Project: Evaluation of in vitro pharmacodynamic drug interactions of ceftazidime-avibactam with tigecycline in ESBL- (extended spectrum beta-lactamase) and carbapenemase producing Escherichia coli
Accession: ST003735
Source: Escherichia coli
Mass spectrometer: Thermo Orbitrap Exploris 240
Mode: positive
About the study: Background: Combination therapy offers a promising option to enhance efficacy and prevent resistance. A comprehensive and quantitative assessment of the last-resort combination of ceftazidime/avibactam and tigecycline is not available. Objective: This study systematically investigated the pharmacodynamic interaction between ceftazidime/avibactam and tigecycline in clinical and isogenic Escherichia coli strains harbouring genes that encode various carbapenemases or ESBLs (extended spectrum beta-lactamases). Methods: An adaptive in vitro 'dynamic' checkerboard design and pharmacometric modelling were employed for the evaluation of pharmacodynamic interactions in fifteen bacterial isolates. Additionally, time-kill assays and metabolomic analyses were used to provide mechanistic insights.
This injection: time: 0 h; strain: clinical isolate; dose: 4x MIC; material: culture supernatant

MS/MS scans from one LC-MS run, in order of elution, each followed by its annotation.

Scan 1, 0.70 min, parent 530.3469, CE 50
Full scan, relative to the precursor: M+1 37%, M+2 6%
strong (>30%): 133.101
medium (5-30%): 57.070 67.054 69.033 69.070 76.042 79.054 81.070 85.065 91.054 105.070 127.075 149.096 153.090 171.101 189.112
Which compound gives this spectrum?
Composition C31H48NO6+; not identified further. Class: Benzene and substituted derivatives. Confidence 0.97.
Peak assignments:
- 57.070 C4H9+
- 67.054 C5H7+
- 69.033 C4H5O+
- 69.070 C5H9+
- 79.054 C6H7+
- 81.070 C6H9+
- 85.065 C5H9O+
- 91.054 C7H7+
- 105.070 C8H9+
- 127.075 C7H11O2+
- 133.101 C10H13+
- 149.096 C10H13O+
- 171.101 C9H15O3+
- 189.112 C9H17O4+

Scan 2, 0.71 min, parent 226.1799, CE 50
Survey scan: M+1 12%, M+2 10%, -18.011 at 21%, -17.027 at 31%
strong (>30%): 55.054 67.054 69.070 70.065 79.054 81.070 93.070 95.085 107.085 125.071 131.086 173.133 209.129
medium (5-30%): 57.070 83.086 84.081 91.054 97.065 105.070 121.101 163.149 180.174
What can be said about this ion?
Composition C13H24NO2+; not identified further. Confidence 1.00.
Peak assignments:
- 55.054 C4H7+
- 57.070 C4H9+
- 67.054 C5H7+
- 69.070 C5H9+
- 70.065 C4H8N+
- 79.054 C6H7+
- 81.070 C6H9+
- 83.086 C6H11+
- 84.081 C5H10N+
- 91.054 C7H7+
- 93.070 C7H9+
- 95.085 C7H11+
- 97.065 C6H9O+
- 105.070 C8H9+
- 107.085 C8H11+
- 121.101 C9H13+
- 131.086 C10H11+
- 163.149 C12H19+
- 173.133 C13H17+
- 180.174 C12H22N+

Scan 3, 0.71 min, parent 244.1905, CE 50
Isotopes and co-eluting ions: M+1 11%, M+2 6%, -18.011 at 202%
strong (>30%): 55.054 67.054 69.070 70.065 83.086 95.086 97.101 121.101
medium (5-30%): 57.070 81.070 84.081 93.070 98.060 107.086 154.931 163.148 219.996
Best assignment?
C13H26NO3+; most likely C13H25NO3 as [M+H]+. No structure assigned. Confidence 0.89.
Peak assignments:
- 55.054 C4H7+
- 57.070 C4H9+
- 67.054 C5H7+
- 69.070 C5H9+
- 70.065 C4H8N+
- 81.070 C6H9+
- 83.086 C6H11+
- 84.081 C5H10N+
- 93.070 C7H9+
- 95.086 C7H11+
- 97.101 C7H13+
- 98.060 C5H8NO+
- 107.086 C8H11+
- 121.101 C9H13+
- 163.148 C12H19+

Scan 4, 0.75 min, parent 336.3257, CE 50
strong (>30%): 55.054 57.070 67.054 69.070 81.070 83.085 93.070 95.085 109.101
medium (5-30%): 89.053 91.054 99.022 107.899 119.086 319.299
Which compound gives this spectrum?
Composition C22H42NO+; not identified further. Confidence 0.99.
Peak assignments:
- 55.054 C4H7+
- 57.070 C4H9+
- 67.054 C5H7+
- 69.070 C5H9+
- 81.070 C6H9+
- 83.085 C6H11+
- 91.054 C7H7+
- 93.070 C7H9+
- 95.085 C7H11+
- 109.101 C8H13+
- 119.086 C9H11+
- 319.299 C22H39O+

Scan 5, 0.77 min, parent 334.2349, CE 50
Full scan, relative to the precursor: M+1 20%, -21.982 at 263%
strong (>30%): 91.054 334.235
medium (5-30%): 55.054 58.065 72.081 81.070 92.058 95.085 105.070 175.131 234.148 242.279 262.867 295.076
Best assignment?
Composition C18H33NNaO3+; not identified further. This ion alone may not settle the call. Confidence 0.98.
Peak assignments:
- 55.054 C4H7+
- 58.065 C3H8N+
- 72.081 C4H10N+
- 81.070 C6H9+
- 91.054 C7H7+
- 95.085 C7H11+
- 105.070 C8H9+
- 334.235 C18H33NNaO3+ (precursor)

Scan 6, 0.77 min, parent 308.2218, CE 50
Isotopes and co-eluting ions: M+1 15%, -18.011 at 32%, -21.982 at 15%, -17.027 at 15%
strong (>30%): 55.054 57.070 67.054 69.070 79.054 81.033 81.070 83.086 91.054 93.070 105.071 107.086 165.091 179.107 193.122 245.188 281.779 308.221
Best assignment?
Composition C18H30NO3+; not identified further. Confidence 0.99.
Peak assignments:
- 55.054 C4H7+
- 57.070 C4H9+
- 67.054 C5H7+
- 69.070 C5H9+
- 79.054 C6H7+
- 81.033 C5H5O+
- 81.070 C6H9+
- 83.086 C6H11+
- 91.054 C7H7+
- 93.070 C7H9+
- 105.071 C8H9+
- 107.086 C8H11+
- 165.091 C10H13O2+
- 179.107 C11H15O2+
- 193.122 C12H17O2+
- 308.221 C18H30NO3+ (precursor)

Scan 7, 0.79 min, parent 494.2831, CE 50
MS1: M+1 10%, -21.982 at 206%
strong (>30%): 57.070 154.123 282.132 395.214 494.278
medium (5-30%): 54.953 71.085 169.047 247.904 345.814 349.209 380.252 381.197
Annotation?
C23H41N3NaO7+; most likely C23H41N3O7 as [M+Na]+. No structure assigned. Class: Carboxylic acids and derivatives. Confidence 0.92.
Peak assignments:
- 57.070 C4H9+
- 71.085 C5H11+
- 154.123 C9H16NO+
- 169.047 C6H10NaO4+
- 282.132 C12H21NNaO5+
- 349.209 C17H30N2NaO4+
- 380.252 C18H35N3NaO4+
- 395.214 C18H32N2NaO6+
- 494.278 C23H41N3NaO7+ (precursor)

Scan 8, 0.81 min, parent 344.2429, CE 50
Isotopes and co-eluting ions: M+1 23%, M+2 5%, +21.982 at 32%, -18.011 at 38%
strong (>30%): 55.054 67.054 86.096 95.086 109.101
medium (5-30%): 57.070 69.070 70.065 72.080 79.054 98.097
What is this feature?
C18H34NO5+; most likely C18H33NO5 as [M+H]+. No structure assigned. Class: Carboxylic acids and derivatives. Confidence 0.73.
Peak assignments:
- 55.054 C4H7+
- 57.070 C4H9+
- 67.054 C5H7+
- 69.070 C5H9+
- 70.065 C4H8N+
- 72.080 C4H10N+
- 79.054 C6H7+
- 86.096 C5H12N+
- 95.086 C7H11+
- 98.097 C6H12N+
- 109.101 C8H13+

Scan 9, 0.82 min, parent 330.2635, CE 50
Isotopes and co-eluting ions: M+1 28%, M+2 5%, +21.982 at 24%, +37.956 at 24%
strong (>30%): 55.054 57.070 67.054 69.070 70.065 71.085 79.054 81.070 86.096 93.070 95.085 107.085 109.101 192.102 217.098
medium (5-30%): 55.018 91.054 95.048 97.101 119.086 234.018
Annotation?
Composition C18H36NO4+; not identified further. Confidence 1.00.
Peak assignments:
- 55.018 C3H3O+
- 55.054 C4H7+
- 57.070 C4H9+
- 67.054 C5H7+
- 69.070 C5H9+
- 71.085 C5H11+
- 79.054 C6H7+
- 81.070 C6H9+
- 91.054 C7H7+
- 93.070 C7H9+
- 95.048 C6H7O+
- 95.085 C7H11+
- 97.101 C7H13+
- 107.085 C8H11+
- 109.101 C8H13+
- 119.086 C9H11+

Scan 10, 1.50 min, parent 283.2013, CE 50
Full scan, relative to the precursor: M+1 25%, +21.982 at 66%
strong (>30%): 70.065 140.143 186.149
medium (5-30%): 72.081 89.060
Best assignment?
C15H27N2O3+; most likely C15H26N2O3 as [M+H]+. No structure assigned. Class: Carboxylic acids and derivatives. Confidence 0.76.
Peak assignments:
- 70.065 C4H8N+
- 72.081 C4H10N+
- 140.143 C9H18N+
- 186.149 C10H20NO2+

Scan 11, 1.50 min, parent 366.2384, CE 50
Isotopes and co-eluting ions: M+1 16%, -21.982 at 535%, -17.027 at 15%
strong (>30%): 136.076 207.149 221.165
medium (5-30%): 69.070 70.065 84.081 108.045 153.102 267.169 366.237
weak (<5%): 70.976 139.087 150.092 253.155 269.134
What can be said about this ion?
Composition C19H32N3O4+; not identified further. This ion alone may not settle the call. Confidence 0.93.
Peak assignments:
- 69.070 C5H9+
- 70.065 C4H8N+
- 84.081 C5H10N+
- 108.045 C6H6NO+
- 136.076 C8H10NO+
- 139.087 C7H11N2O+
- 150.092 C9H12NO+
- 153.102 C8H13N2O+
- 207.149 C12H19N2O+
- 221.165 C13H21N2O+
- 253.155 C13H21N2O3+
- 366.237 C19H32N3O4+ (precursor)

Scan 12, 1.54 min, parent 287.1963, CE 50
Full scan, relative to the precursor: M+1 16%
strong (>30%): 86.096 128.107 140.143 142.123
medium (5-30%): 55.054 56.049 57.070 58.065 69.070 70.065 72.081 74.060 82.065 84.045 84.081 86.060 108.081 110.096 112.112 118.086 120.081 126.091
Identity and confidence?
C14H27N2O4+; most likely C14H26N2O4 as [M+H]+. No structure assigned. Class: Carboxylic acids and derivatives. Confidence 0.81.
Peak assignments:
- 55.054 C4H7+
- 56.049 C3H6N+
- 57.070 C4H9+
- 58.065 C3H8N+
- 69.070 C5H9+
- 70.065 C4H8N+
- 72.081 C4H10N+
- 74.060 C3H8NO+
- 82.065 C5H8N+
- 84.045 C4H6NO+
- 84.081 C5H10N+
- 86.060 C4H8NO+
- 86.096 C5H12N+
- 108.081 C7H10N+
- 110.096 C7H12N+
- 112.112 C7H14N+
- 118.086 C5H12NO2+
- 120.081 C8H10N+
- 126.091 C7H12NO+
- 128.107 C7H14NO+
- 140.143 C9H18N+
- 142.123 C8H16NO+
